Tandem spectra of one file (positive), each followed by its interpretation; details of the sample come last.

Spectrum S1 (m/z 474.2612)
- 67.0549 [36] [C5H7+]
- 81.0704 [44] [C6H9+]
- 93.0703 [32] [C7H9+]
- 95.0861 [34] [C7H11+]
- 119.0857 [77] [C9H11+]
- 129.0547 [55] [C6H9O3+]
- 133.1013 [44] [C10H13+]
- 157.1012 [42] [C12H13+]
- 171.1167 [31] [C13H15+]
- 175.1481 [82] [C13H19+]
- 217.1950 [69] [C16H25+]
- 241.1949 [61] [C18H25+]
- 259.2054 [43]
- 333.2420 [100]
-> lysophosphatidylethanolamine; LPE 18:4; C23H40NO7P; [M+H]+. The chain is known only by its carbons and double bonds. Observed at 646 s.

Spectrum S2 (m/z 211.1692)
- 57.0343 [41] [C3H5O+ (loss of C10H18O)]
- 69.0705 [27] [C5H9+ (loss of C8H14O2)]
- 81.0705 [29] [C6H9+ (loss of C7H14O2)]
- 83.0861 [23] [C6H11+ (loss of C7H12O2)]
- 95.0860 [56] [C7H11+ (loss of C6H12O2)]
- 97.1016 [16] [C7H13+ (loss of C6H10O2)]
- 109.1015 [48] [C8H13+ (loss of C5H10O2)]
- 123.1170 [19] [C9H15+ (loss of C4H8O2)]
- 139.1117 [100] [C9H15O+ (loss of C4H8O)]
- 165.1638 [31] [C12H21+ (loss of CH2O2)]
- 175.1481 [15] [C13H19+ (loss of 2 H2O)]
- 183.1743 [17] [C12H23O+ (loss of CO)]
- 193.1586 [22] [C13H21O+ (loss of H2O)]
- 211.1692 [31] [precursor]
-> Composition C13H23O2+; not identified further. Observed at 646 s.

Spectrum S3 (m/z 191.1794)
- 57.0707 [5] [C4H9+ (loss of C10H14)]
- 69.0706 [8] [C5H9+ (loss of C9H14)]
- 83.0861 [15] [C6H11+ (loss of C8H12)]
- 93.0703 [10] [C7H9+ (loss of C7H14)]
- 95.0860 [7] [C7H11+ (loss of C7H12)]
- 97.1017 [4] [C7H13+ (loss of C7H10)]
- 107.0859 [17] [C8H11+ (loss of C6H12)]
- 109.1015 [7] [C8H13+ (loss of C6H10)]
- 121.0651 [7]
- 121.1014 [32] [C9H13+ (loss of C5H10)]
- 135.1168 [100] [C10H15+ (loss of C4H8)]
- 149.1325 [16] [C11H17+ (loss of C3H6)]
- 167.0554 [19]
- 191.1794 [61] [precursor]
-> Composition C14H23+; not identified further. Observed at 649 s.

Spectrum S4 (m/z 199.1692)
- 57.0707 [29] [C4H9+ (loss of C8H14O2)]
- 69.0705 [80] [C5H9+ (loss of C7H14O2)]
- 74.0971 [85]
- 80.9484 [49]
- 81.0705 [38] [C6H9+ (loss of C6H14O2)]
- 83.0861 [100] [C6H11+ (loss of C6H12O2)]
- 97.1016 [81] [C7H13+ (loss of C5H10O2)]
- 107.0859 [35] [C8H11+ (loss of C4H12O2)]
- 111.1172 [47] [C8H15+ (loss of C4H8O2)]
- 121.1014 [28] [C9H13+ (loss of C3H10O2)]
- 125.0963 [28] [C8H13O+ (loss of C4H10O)]
- 163.1481 [60] [C12H19+ (loss of 2 H2O)]
- 181.1586 [48] [C12H21O+ (loss of H2O)]
- 199.1693 [50] [precursor]
-> Composition C12H23O2+; not identified further. Observed at 649 s.
Possible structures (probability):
  5-Dodecanolide, CCCCCCCC1CCCC(=O)O1 as [M+H]+: 30%
  3-hydroxylauric acid, CCCCCCCCCC(O)CC(=O)O as [M+H-H2O]+: 3%
  something else: 67%

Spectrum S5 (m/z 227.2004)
- 57.0707 [52] [C4H9+ (loss of C10H18O2)]
- 71.0499 [43] [C4H7O+ (loss of C10H20O)]
- 71.0862 [43] [C5H11+ (loss of C9H16O2)]
- 81.0705 [60] [C6H9+ (loss of C8H18O2)]
- 83.0861 [59] [C6H11+ (loss of C8H16O2)]
- 85.0653 [60] [C5H9O+ (loss of C9H18O)]
- 85.1017 [76] [C6H13+ (loss of C8H14O2)]
- 95.0860 [100] [C7H11+ (loss of C7H16O2)]
- 99.0808 [60] [C6H11O+ (loss of C8H16O)]
- 109.1015 [80] [C8H13+ (loss of C6H14O2)]
- 113.0963 [75] [C7H13O+ (loss of C7H14O)]
- 135.1169 [58]
- 191.1794 [49] [C14H23+ (loss of 2 H2O)]
- 227.2004 [71] [precursor]
-> Ion C14H27O2+, likely [M+H]+ of C14H26O2; structure open. Observed at 652 s.

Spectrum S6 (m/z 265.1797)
- 57.0707 [40] [C4H9+]
- 67.0550 [7] [C5H7+ (loss of C11H18O3)]
- 69.0706 [11] [C5H9+ (loss of C11H16O3)]
- 80.9484 [6]
- 81.0704 [9] [C6H9+ (loss of C10H16O3)]
- 93.0703 [6] [C7H9+ (loss of C9H16O3)]
- 95.0860 [9] [C7H11+ (loss of C9H14O3)]
- 107.0859 [7] [C8H11+ (loss of C8H14O3)]
- 109.1015 [6] [C8H13+ (loss of C8H12O3)]
- 121.1014 [10] [C9H13+ (loss of C7H12O3)]
- 149.0961 [10] [C10H13O+ (loss of C6H12O2)]
- 163.1117 [8] [C11H15O+ (loss of C5H10O2)]
- 209.1171 [27] [C12H17O3+ (loss of C4H8)]
- 265.1796 [100] [precursor]
-> Composition C16H25O3+; not identified further. Observed at 652 s.

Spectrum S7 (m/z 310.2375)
- 57.0707 [40] [C4H9+]
- 59.0499 [32] [C3H7O+]
- 69.0705 [27] [C5H9+]
- 81.0704 [26] [C6H9+]
- 93.0704 [19] [C7H9+]
- 97.0652 [47] [C6H9O+]
- 115.0392 [24] [C5H7O3+ (loss of C13H25N)]
- 137.0597 [38] [C8H9O2+ (loss of C10H23NO)]
- 149.0961 [21] [C10H13O+ (loss of C8H19NO2)]
- 191.1430 [20] [C13H19O+ (loss of C5H13NO2)]
- 209.1171 [31] [C12H17O3+ (loss of C6H15N)]
- 257.1896 [18]
- 265.1796 [100] [C16H25O3+ (loss of C2H7N)]
- 275.2003 [22]
-> Composition C18H32NO3+; not identified further. Observed at 653 s.

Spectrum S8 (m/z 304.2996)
- 58.0660 [6] [C3H8N+]
- 91.0547 [20] [C7H7+]
- 122.0814 [1]
- 212.2372 [22] [C14H30N+ (loss of C7H8)]
- 304.2996 [100] [precursor]
-> Benzododecinium, CCCCCCCCCCCC[N+](C)(C)Cc1ccccc1 or a close isomer (C21H38N, [M]+). Class: Benzene and substituted derivatives. Observed at 655 s.
Possible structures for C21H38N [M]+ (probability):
  Benzododecinium, CCCCCCCCCCCC[N+](C)(C)Cc1ccccc1: 96%
  something else: 4%

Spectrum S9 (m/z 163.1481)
- 67.0549 [3] [C5H7+ (loss of C7H12)]
- 69.0706 [5] [C5H9+ (loss of C7H10)]
- 79.0548 [10] [C6H7+ (loss of C6H12)]
- 81.0705 [18] [C6H9+ (loss of C6H10)]
- 83.0861 [5] [C6H11+ (loss of C6H8)]
- 93.0704 [18] [C7H9+ (loss of C5H10)]
- 95.0860 [12] [C7H11+ (loss of C5H8)]
- 105.0339 [2]
- 107.0859 [40] [C8H11+ (loss of C4H8)]
- 121.0651 [9]
- 121.1014 [24] [C9H13+ (loss of C3H6)]
- 135.1169 [13] [C10H15+ (loss of C2H4)]
- 145.1011 [5]
- 163.1481 [100] [precursor]
-> Composition C12H19+; not identified further. Observed at 655 s.

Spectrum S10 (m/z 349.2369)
- 67.0549 [20] [C5H7+]
- 117.0701 [21] [C9H9+]
- 131.0857 [32] [C10H11+]
- 145.1012 [21] [C11H13+]
- 159.1169 [40] [C12H15+ (loss of C9H18O4)]
- 173.1325 [70] [C13H17+ (loss of C8H16O4)]
- 183.1168 [44] [C14H15+ (loss of C7H18O4)]
- 197.1321 [20]
- 215.1793 [49] [C16H23+ (loss of C5H10O4)]
- 229.1950 [43] [C17H25+ (loss of C4H8O4)]
- 239.1792 [54] [C18H23+ (loss of C3H10O4)]
- 257.1898 [100] [C18H25O+ (loss of C3H8O3)]
- 275.2007 [28] [C18H27O2+ (loss of C3H6O2)]
- 349.2372 [71] [precursor]
-> Composition C21H33O4+; not identified further. Observed at 659 s.

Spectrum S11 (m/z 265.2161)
- 57.0707 [30] [C4H9+]
- 81.0704 [40] [C6H9+ (loss of C11H20O2)]
- 95.0860 [43] [C7H11+ (loss of C10H18O2)]
- 107.0859 [36] [C8H11+ (loss of C9H18O2)]
- 121.1015 [33] [C9H13+ (loss of C8H16O2)]
- 135.1169 [24] [C10H15+ (loss of C7H14O2)]
- 147.1168 [34] [C11H15+ (loss of C6H14O2)]
- 149.0961 [23] [C10H13O+ (loss of C7H16O)]
- 159.1168 [98]
- 173.1326 [60]
- 189.1638 [52] [C14H21+ (loss of C3H8O2)]
- 229.1950 [100] [C17H25+ (loss of 2 H2O)]
- 247.2057 [40] [C17H27O+ (loss of H2O)]
- 265.2159 [36] [precursor]
-> Composition C17H29O2+; not identified further. Observed at 665 s.

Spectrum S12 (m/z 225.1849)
- 57.0707 [39] [C4H9+ (loss of C10H16O2)]
- 69.0705 [49] [C5H9+ (loss of C9H16O2)]
- 71.0498 [27] [C4H7O+ (loss of C10H18O)]
- 81.0704 [68] [C6H9+ (loss of C8H16O2)]
- 83.0861 [63] [C6H11+ (loss of C8H14O2)]
- 95.0861 [100] [C7H11+ (loss of C7H14O2)]
- 97.1016 [44] [C7H13+ (loss of C7H12O2)]
- 105.0339 [46]
- 109.1015 [97] [C8H13+ (loss of C6H12O2)]
- 123.1171 [76] [C9H15+ (loss of C5H10O2)]
- 179.1794 [45] [C13H23+ (loss of CH2O2)]
- 189.1640 [30] [C14H21+ (loss of 2 H2O)]
- 207.1744 [33] [C14H23O+ (loss of H2O)]
- 225.1848 [46] [precursor]
-> Composition C14H25O2+; not identified further. Observed at 669 s.

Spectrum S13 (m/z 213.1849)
- 55.0550 [20] [C4H7+ (loss of C9H18O2)]
- 57.0707 [29] [C4H9+ (loss of C9H16O2)]
- 69.0705 [53] [C5H9+ (loss of C8H16O2)]
- 71.0861 [31] [C5H11+ (loss of C8H14O2)]
- 83.0861 [69] [C6H11+ (loss of C7H14O2)]
- 85.0653 [23] [C5H9O+ (loss of C8H16O)]
- 85.1017 [19] [C6H13+ (loss of C7H12O2)]
- 88.0762 [25]
- 95.0860 [23] [C7H11+ (loss of C6H14O2)]
- 97.1016 [100] [C7H13+ (loss of C6H12O2)]
- 111.1172 [38] [C8H15+ (loss of C5H10O2)]
- 177.1637 [21] [C13H21+ (loss of 2 H2O)]
- 195.1743 [46] [C13H23O+ (loss of H2O)]
- 213.1848 [59] [precursor]
-> Composition C13H25O2+; not identified further. Observed at 678 s.
Possible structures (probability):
  13-Hydroxytridecanoic acid, O=C(O)CCCCCCCCCCCCO as [M+H-H2O]+: 4%
  delta-Tridecalactone, CCCCCCCCC1CCCC(=O)O1 as [M+H]+: 4%
  8-hydroxytridecanoic acid, CCCCCC(O)CCCCCCC(=O)O as [M+H-H2O]+: 3%
  something else: 89%

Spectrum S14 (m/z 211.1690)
- 57.0343 [14] [C3H5O+ (loss of C10H18O)]
- 57.0706 [14] [C4H9+ (loss of C9H14O2)]
- 69.0705 [19] [C5H9+ (loss of C8H14O2)]
- 81.0704 [24] [C6H9+ (loss of C7H14O2)]
- 83.0861 [17] [C6H11+ (loss of C7H12O2)]
- 85.0653 [12] [C5H9O+ (loss of C8H14O)]
- 95.0860 [42] [C7H11+ (loss of C6H12O2)]
- 99.0445 [19] [C5H7O2+ (loss of C8H16)]
- 109.1015 [41] [C8H13+ (loss of C5H10O2)]
- 113.0964 [14] [C7H13O+ (loss of C6H10O)]
- 123.1170 [31] [C9H15+ (loss of C4H8O2)]
- 165.1638 [20] [C12H21+ (loss of CH2O2)]
- 193.1586 [23] [C13H21O+ (loss of H2O)]
- 211.1691 [100] [precursor]
-> Composition C13H23O2+; not identified further. Observed at 679 s.

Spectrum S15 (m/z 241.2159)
- 57.0707 [29] [C4H9+ (loss of C11H20O2)]
- 69.0705 [41] [C5H9+ (loss of C10H20O2)]
- 81.0704 [53] [C6H9+ (loss of C9H20O2)]
- 83.0861 [40] [C6H11+ (loss of C9H18O2)]
- 85.0653 [32] [C5H9O+ (loss of C10H20O)]
- 95.0860 [56] [C7H11+ (loss of C8H18O2)]
- 97.1016 [29] [C7H13+ (loss of C8H16O2)]
- 109.1015 [62] [C8H13+ (loss of C7H16O2)]
- 121.1014 [32] [C9H13+ (loss of C6H16O2)]
- 123.1170 [36] [C9H15+ (loss of C6H14O2)]
- 135.1168 [39]
- 149.1324 [31]
- 205.1950 [31] [C15H25+ (loss of 2 H2O)]
- 241.2160 [100] [precursor]
-> Composition C15H29O2+; not identified further. Observed at 681 s.

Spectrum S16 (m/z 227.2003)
- 57.0343 [28] [C3H5O+ (loss of C11H22O)]
- 57.0707 [33] [C4H9+ (loss of C10H18O2)]
- 69.0706 [48] [C5H9+ (loss of C9H18O2)]
- 81.0705 [35] [C6H9+ (loss of C8H18O2)]
- 83.0861 [39] [C6H11+ (loss of C8H16O2)]
- 95.0859 [51] [C7H11+ (loss of C7H16O2)]
- 97.1016 [49] [C7H13+ (loss of C7H14O2)]
- 109.1015 [45] [C8H13+ (loss of C6H14O2)]
- 113.0963 [100] [C7H13O+ (loss of C7H14O)]
- 127.1118 [90] [C8H15O+ (loss of C6H12O)]
- 135.1168 [33]
- 191.1792 [43] [C14H23+ (loss of 2 H2O)]
- 209.1897 [25] [C14H25O+ (loss of H2O)]
- 227.2003 [49] [precursor]
-> Composition C14H27O2+; not identified further. Class: Fatty Acyls. Observed at 685 s.

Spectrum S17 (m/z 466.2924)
- 60.0815 [2]
- 80.9484 [5]
- 86.0970 [9] [C5H12N+]
- 104.1073 [77] [C5H14NO+]
- 162.0918 [1]
- 164.9207 [1]
- 184.0733 [100] [C5H15NO4P+]
- 258.1104 [1]
- 274.2645 [1]
- 283.2267 [6] [C17H31O3+ (loss of C5H14NO4P)]
- 341.1160 [1]
- 448.2812 [3]
- 454.7869 [2]
- 466.2933 [2] [precursor]
-> Lipid: LPC 14:1 (C22H44NO7P, [M+H]+). Observed at 685 s.

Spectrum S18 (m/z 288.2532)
- 57.0707 [1]
- 67.9412 [2]
- 70.0658 [7] [C4H8N+]
- 88.0762 [60] [C4H10NO+]
- 95.0860 [2]
- 106.0866 [100] [C4H12NO2+ (loss of C12H22O)]
- 227.2005 [27] [C14H27O2+ (loss of C2H7NO)]
- 270.2428 [3] [C16H32NO2+ (loss of H2O)]
- 288.2534 [7] [precursor]
-> Neutral formula C16H33NO3 ([M+H]+); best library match Lauryl diethanolamide, SMILES CCCCCCCCCCCC(=O)N(CCO)CCO. Chain, branch and double-bond positions are not determined. Compound class: Lipids and lipid-like molecules > Fatty Acyls. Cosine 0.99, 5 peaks. Observed at 689 s.

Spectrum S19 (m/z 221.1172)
- 57.0707 [57] [C4H9+ (loss of C9H8O3)]
- 71.0498 [37] [C4H7O+ (loss of C9H10O2)]
- 99.0808 [17] [C6H11O+ (loss of C7H6O2)]
- 121.0286 [20] [C7H5O2+ (loss of C6H12O)]
- 121.0650 [34] [C8H9O+ (loss of C5H8O2)]
- 145.0648 [43] [C10H9O+ (loss of C3H8O2)]
- 147.0440 [100] [C9H7O2+ (loss of C4H10O)]
- 151.0753 [33] [C9H11O2+ (loss of C4H6O)]
- 161.0960 [14] [C11H13O+ (loss of C2H4O2)]
- 163.0753 [32] [C10H11O2+ (loss of C3H6O)]
- 165.0546 [61] [C9H9O3+ (loss of C4H8)]
- 175.1117 [12] [C12H15O+ (loss of CH2O2)]
- 203.1066 [37] [C13H15O2+ (loss of H2O)]
- 221.1172 [12] [precursor]
-> Ion C13H17O3+, likely [M+H]+ of C13H16O3; structure open. Observed at 692 s.

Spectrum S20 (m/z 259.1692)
- 57.0707 [19] [C4H9+]
- 80.9484 [32]
- 82.9455 [34]
- 131.0857 [9] [C10H11+ (loss of C7H12O2)]
- 133.1012 [8] [C10H13+ (loss of C7H10O2)]
- 147.0804 [13] [C10H11O+ (loss of C7H12O)]
- 157.1014 [9] [C12H13+ (loss of C5H10O2)]
- 171.1167 [11] [C13H15+ (loss of C4H8O2)]
- 175.1119 [8] [C12H15O+ (loss of C5H8O)]
- 175.1481 [18] [C13H19+ (loss of C4H4O2)]
- 185.1328 [11] [C14H17+ (loss of C3H6O2)]
- 203.1066 [48] [C13H15O2+ (loss of C4H8)]
- 241.1953 [19]
- 259.1691 [100] [precursor]
-> Composition C17H23O2+; not identified further. Observed at 695 s.

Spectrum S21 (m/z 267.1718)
- 57.0707 [8] [C4H9+]
- 69.0705 [7] [C5H9+ (loss of C7H19O4P)]
- 80.9484 [10]
- 81.0705 [5] [C6H9+ (loss of C6H19O4P)]
- 82.9455 [3]
- 83.0862 [6] [C6H11+ (loss of C6H17O4P)]
- 95.0861 [8] [C7H11+ (loss of C5H17O4P)]
- 98.9846 [100] [H4O4P+ (loss of C12H24)]
- 107.0860 [3]
- 109.1015 [6] [C8H13+ (loss of C4H15O4P)]
- 121.1014 [5] [C9H13+ (loss of C3H15O4P)]
- 135.1169 [6] [C10H15+ (loss of C2H13O4P)]
- 249.1850 [7]
- 267.1756 [6] [precursor]
-> Ion C12H28O4P+, likely [M+H]+ of C12H27O4P; structure open. Observed at 695 s.
Possible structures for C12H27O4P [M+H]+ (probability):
  Tributyl phosphate, CCCCOP(=O)(OCCCC)OCCCC: 6%
  Triisobutyl phosphate, CC(C)COP(=O)(OCC(C)C)OCC(C)C: 4%
  something else: 90%

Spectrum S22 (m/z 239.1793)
- 57.0707 [10] [C4H9+ (loss of C14H14)]
- 67.0549 [9] [C5H7+ (loss of C13H16)]
- 69.0705 [7] [C5H9+ (loss of C13H14)]
- 81.0704 [11] [C6H9+ (loss of C12H14)]
- 83.0861 [6] [C6H11+ (loss of C12H12)]
- 89.0602 [6]
- 95.0860 [12] [C7H11+ (loss of C11H12)]
- 109.1015 [10] [C8H13+ (loss of C10H10)]
- 123.1171 [8] [C9H15+ (loss of C9H8)]
- 141.0698 [13] [C11H9+ (loss of C7H14)]
- 149.0233 [8]
- 183.1168 [54] [C14H15+ (loss of C4H8)]
- 197.1324 [18] [C15H17+ (loss of C3H6)]
- 239.1793 [100] [precursor]
-> Composition C18H23+; not identified further. Observed at 698 s.

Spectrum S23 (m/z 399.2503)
- 55.0551 [30] [C4H7+]
- 57.0707 [100] [C4H9+]
- 59.0499 [10] [C3H7O+]
- 71.0862 [12]
- 83.0861 [48] [C6H11+]
- 85.1018 [9]
- 98.9846 [15] [H4O4P+]
- 101.0601 [9]
- 101.0965 [91] [C6H13O+]
- 111.0443 [9]
- 125.0000 [8] [C2H6O4P+]
- 129.0548 [15]
- 143.0104 [24] [C2H8O5P+]
- 199.0730 [79] [C6H16O5P+]
-> Tri(butoxyethyl)phosphate, C18H39O7P, [M+H]+, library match (level 2). SMILES CCCCOCCOP(=O)(OCCOCCCC)OCCOCCCC. (Organic acids and derivatives > Organic phosphoric acids and derivatives). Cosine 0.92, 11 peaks. Observed at 701 s.

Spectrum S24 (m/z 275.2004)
- 91.0547 [17] [C7H7+ (loss of C11H20O2)]
- 95.0860 [12] [C7H11+ (loss of C11H16O2)]
- 105.0703 [20] [C8H9+ (loss of C10H18O2)]
- 119.0858 [20] [C9H11+ (loss of C9H16O2)]
- 131.0856 [14] [C10H11+ (loss of C8H16O2)]
- 133.1012 [20] [C10H13+ (loss of C8H14O2)]
- 147.1168 [27] [C11H15+ (loss of C7H12O2)]
- 161.1325 [14] [C12H17+ (loss of C6H10O2)]
- 173.1325 [26] [C13H17+ (loss of C5H10O2)]
- 183.1169 [14]
- 201.1273 [15] [C14H17O+ (loss of C4H10O)]
- 239.1794 [13] [C18H23+ (loss of 2 H2O)]
- 257.1899 [17] [C18H25O+ (loss of H2O)]
- 275.2004 [100] [precursor]
-> Composition C18H27O2+; not identified further. Observed at 705 s.

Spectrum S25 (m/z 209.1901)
- 69.0705 [57]
- 81.0704 [35] [C6H9+ (loss of C8H16O)]
- 83.0861 [45] [C6H11+ (loss of C8H14O)]
- 93.0704 [17] [C7H9+ (loss of C7H16O)]
- 95.0860 [55] [C7H11+ (loss of C7H14O)]
- 97.1016 [34] [C7H13+ (loss of C7H12O)]
- 107.0859 [35] [C8H11+ (loss of C6H14O)]
- 109.1015 [39] [C8H13+ (loss of C6H12O)]
- 111.1172 [21] [C8H15+ (loss of C6H10O)]
- 121.1014 [43] [C9H13+ (loss of C5H12O)]
- 135.1169 [52] [C10H15+ (loss of C4H10O)]
- 149.1325 [31] [C11H17+ (loss of C3H8O)]
- 191.1794 [91] [C14H23+ (loss of H2O)]
- 209.1900 [100] [precursor]
-> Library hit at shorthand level: FA 14:1 | C14H26O2 | [M+H-H2O]+. (fatty acid). Observed at 705 s.

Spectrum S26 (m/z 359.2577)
- 57.0343 [32] [C3H5O+]
- 67.0549 [100] [C5H7+]
- 79.0548 [79] [C6H7+]
- 81.0705 [75] [C6H9+]
- 91.0547 [84] [C7H7+]
- 93.0704 [98] [C7H9+]
- 95.0860 [76] [C7H11+]
- 105.0703 [54] [C8H9+]
- 107.0859 [47] [C8H11+]
- 119.0858 [58] [C9H11+]
- 129.0548 [47] [C6H9O3+]
- 131.0856 [54] [C10H11+]
- 133.1012 [37] [C10H13+]
- 145.1011 [33] [C11H13+]
-> Composition C23H35O3+; not identified further. Observed at 708 s.

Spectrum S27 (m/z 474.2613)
- 67.0549 [42] [C5H7+]
- 79.0548 [28] [C6H7+]
- 81.0704 [39] [C6H9+]
- 91.0547 [33] [C7H7+]
- 93.0703 [37] [C7H9+]
- 95.0860 [35] [C7H11+]
- 105.0702 [26] [C8H9+]
- 107.0858 [26] [C8H11+]
- 119.0857 [54] [C9H11+]
- 121.1014 [27] [C9H13+]
- 129.0547 [35] [C6H9O3+]
- 133.1012 [32] [C10H13+]
- 175.1481 [60] [C13H19+]
- 333.2419 [100]
-> [M+H]+ of LPE 18:4, C23H40NO7P (rule-based lipid annotation). The chain is known only by its carbons and double bonds. Observed at 708 s.

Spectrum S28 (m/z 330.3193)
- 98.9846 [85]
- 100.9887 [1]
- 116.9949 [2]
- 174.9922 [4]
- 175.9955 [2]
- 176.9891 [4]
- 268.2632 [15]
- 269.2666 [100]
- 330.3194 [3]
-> Unknown. Observed at 708 s.

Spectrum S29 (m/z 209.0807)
- 69.0706 [19] [C5H9+ (loss of C6H4O4)]
- 80.9484 [17]
- 81.0704 [12] [C6H9+ (loss of C5H4O4)]
- 83.0861 [17]
- 95.0860 [22] [C7H11+ (loss of C4H2O4)]
- 97.1016 [20]
- 107.0859 [16] [C8H11+ (loss of C3H2O4)]
- 109.1016 [14] [C8H13+ (loss of C3O4)]
- 121.1014 [19] [C9H13+ (loss of C2O4)]
- 123.1171 [10]
- 135.1168 [20]
- 149.0233 [100] [C8H5O3+ (loss of C3H8O)]
- 149.1325 [17]
- 191.1794 [26]
-> Ion C11H13O4+, likely [M+H]+ of C11H12O4; structure open. Observed at 711 s.

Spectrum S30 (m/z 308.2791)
- 57.0707 [15] [C4H9+]
- 71.0862 [19] [C5H11+]
- 76.0222 [1]
- 80.9484 [22]
- 82.9454 [5]
- 85.1017 [16] [C6H13+]
- 89.0602 [100]
- 98.9844 [1]
- 101.0601 [13] [C5H9O2+]
- 107.0705 [7] [C4H11O3+]
- 133.0860 [17]
- 151.0964 [76] [C6H15O4+ (loss of C10H23N)]
- 225.0299 [1]
- 265.7950 [1]
-> Ion C16H38NO4+, likely [M+NH4]+ of C16H34O4; structure open. Class: Organooxygen compounds. Observed at 715 s.
Possible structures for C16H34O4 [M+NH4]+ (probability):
  2-[2-(2-decoxyethoxy)ethoxy]ethanol, CCCCCCCCCCOCCOCCOCCO: 49%
  2-[2-[2-(8-methylnonoxy)ethoxy]ethoxy]ethanol, CC(C)CCCCCCCOCCOCCOCCO: 14%
  2-[2-[2-(3-methylnonoxy)ethoxy]ethoxy]ethanol, CCCCCCC(C)CCOCCOCCOCCO: 6%
  2-[2-[2-(7-methylnonoxy)ethoxy]ethoxy]ethanol, CCC(C)CCCCCCOCCOCCOCCO: 4%
  something else: 27%

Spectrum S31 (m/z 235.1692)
- 57.0707 [10] [C4H9+ (loss of C11H14O2)]
- 67.0549 [2] [C5H7+ (loss of C10H16O2)]
- 81.0704 [2] [C6H9+ (loss of C9H14O2)]
- 93.0703 [2] [C7H9+ (loss of C8H14O2)]
- 95.0859 [3] [C7H11+ (loss of C8H12O2)]
- 109.1015 [4] [C8H13+ (loss of C7H10O2)]
- 121.1013 [3] [C9H13+ (loss of C6H10O2)]
- 123.1169 [2] [C9H15+ (loss of C6H8O2)]
- 147.1167 [2] [C11H15+ (loss of C4H8O2)]
- 175.1480 [2] [C13H19+ (loss of C2H4O2)]
- 179.1066 [13] [C11H15O2+ (loss of C4H8)]
- 217.1587 [2] [C15H21O+ (loss of H2O)]
- 217.1953 [3]
- 235.1691 [100] [precursor]
-> Ion C15H23O2+, likely [M+H]+ of C15H22O2; structure open. Observed at 715 s.
Possible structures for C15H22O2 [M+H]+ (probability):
  3,5-Ditert-butyl-4-hydroxybenzaldehyde, CC(C)(C)c1cc(C=O)cc(C(C)(C)C)c1O: 11%
  3,5-Di-tert-butylsalicylaldehyde, CC(C)(C)c1cc(C=O)c(O)c(C(C)(C)C)c1: 11%
  3,5-Di-tert-butylbenzoic acid, CC(C)(C)c1cc(C(=O)O)cc(C(C)(C)C)c1: 4%
  something else: 74%

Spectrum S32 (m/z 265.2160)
- 67.0550 [67] [C5H7+ (loss of C12H22O2)]
- 81.0705 [100] [C6H9+ (loss of C11H20O2)]
- 93.0704 [18] [C7H9+ (loss of C10H20O2)]
- 95.0860 [86] [C7H11+ (loss of C10H18O2)]
- 107.0859 [19] [C8H11+ (loss of C9H18O2)]
- 109.1015 [38] [C8H13+ (loss of C9H16O2)]
- 121.1014 [43] [C9H13+ (loss of C8H16O2)]
- 123.1171 [21] [C9H15+ (loss of C8H14O2)]
- 135.1169 [39] [C10H15+ (loss of C7H14O2)]
- 149.0961 [19] [C10H13O+ (loss of C7H16O)]
- 149.1325 [18] [C11H17+ (loss of C6H12O2)]
- 163.1116 [31] [C11H15O+ (loss of C6H14O)]
- 181.1223 [18] [C11H17O2+ (loss of C6H12)]
- 265.2162 [29] [precursor]
-> Composition C17H29O2+; not identified further. Observed at 721 s.

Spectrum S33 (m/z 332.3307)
- 58.0660 [6] [C3H8N+]
- 91.0547 [20] [C7H7+]
- 98.9846 [13]
- 176.9893 [1]
- 240.2684 [21] [C16H34N+ (loss of C7H8)]
- 332.3307 [100] [precursor]
-> Benzyl-dimethyl-tetradecylammonium, CCCCCCCCCCCCCC[N+](C)(C)Cc1ccccc1 or a close isomer (C23H42N, [M]+). Class: Benzene and substituted derivatives. Observed at 724 s.
Possible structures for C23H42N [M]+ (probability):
  Benzyl-dimethyl-tetradecylammonium, CCCCCCCCCCCCCC[N+](C)(C)Cc1ccccc1: 97%
  something else: 3%

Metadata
Source given for the study: Bathymodiolus antarcticus|1684310
Mass spectrometer: Q Exactive
Preparation in this study: Gill filament tissue extracts analysed by UPLC-MS/MS on a Q Exactive.
Run details: material: gill filament
Study: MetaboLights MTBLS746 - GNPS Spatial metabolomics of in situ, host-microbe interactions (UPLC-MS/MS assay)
Keywords: GNPS Metabolomics MetaboLights
MassIVE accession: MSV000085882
